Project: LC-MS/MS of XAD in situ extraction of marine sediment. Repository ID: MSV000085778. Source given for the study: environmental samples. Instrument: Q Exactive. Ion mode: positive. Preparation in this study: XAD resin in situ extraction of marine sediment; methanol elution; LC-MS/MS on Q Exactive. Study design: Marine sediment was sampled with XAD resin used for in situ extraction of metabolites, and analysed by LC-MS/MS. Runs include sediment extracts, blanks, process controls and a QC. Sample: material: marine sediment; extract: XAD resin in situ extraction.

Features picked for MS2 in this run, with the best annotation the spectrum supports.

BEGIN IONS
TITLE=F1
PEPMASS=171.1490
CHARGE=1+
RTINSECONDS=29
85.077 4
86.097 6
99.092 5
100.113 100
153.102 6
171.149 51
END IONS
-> C9H19N2O+; most likely C9H18N2O as [M+H]+. No structure assigned. Estimated probability 0.93.
Peak assignments: 85.077 = C4H9N2+ (loss of C5H10O); 86.097 = C5H12N+ (loss of C4H7NO); 99.092 = C5H11N2+ (loss of C4H8O); 100.113 = C6H14N+ (loss of C3H5NO); 171.149 = C9H19N2O+ precursor

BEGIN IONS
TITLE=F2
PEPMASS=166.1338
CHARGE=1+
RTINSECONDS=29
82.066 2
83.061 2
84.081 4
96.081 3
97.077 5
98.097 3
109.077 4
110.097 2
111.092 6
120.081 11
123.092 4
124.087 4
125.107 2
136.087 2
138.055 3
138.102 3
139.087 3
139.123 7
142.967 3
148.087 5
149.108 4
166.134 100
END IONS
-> C9H16N3+; most likely C9H15N3 as [M+H]+. No structure assigned. Estimated probability 0.79.
Peak assignments: 82.066 = C5H8N+ (loss of C4H8N2); 83.061 = C4H7N2+ (loss of C5H9N); 84.081 = C5H10N+ (loss of C4H6N2); 96.081 = C6H10N+ (loss of C3H6N2); 97.077 = C5H9N2+ (loss of C4H7N); 98.097 = C6H12N+ (loss of C3H4N2); 109.077 = C6H9N2+ (loss of C3H7N); 110.097 = C7H12N+ (loss of C2H4N2); 111.092 = C6H11N2+ (loss of C3H5N); 120.081 = C8H10N+ (loss of CH6N2); 123.092 = C7H11N2+ (loss of C2H5N); 124.087 = C6H10N3+ (loss of C3H6); 125.107 = C7H13N2+ (loss of C2H3N); 136.087 = C7H10N3+ (loss of C2H6); 138.102 = C7H12N3+ (loss of C2H4); 139.123 = C8H15N2+ (loss of HCN); 149.108 = C9H13N2+ (loss of NH3); 166.134 = C9H16N3+ precursor

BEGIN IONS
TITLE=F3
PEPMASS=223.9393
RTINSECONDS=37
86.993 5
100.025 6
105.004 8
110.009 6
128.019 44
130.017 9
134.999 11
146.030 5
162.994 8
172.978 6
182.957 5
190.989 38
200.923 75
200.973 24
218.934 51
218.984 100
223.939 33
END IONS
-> No confident match or formula.
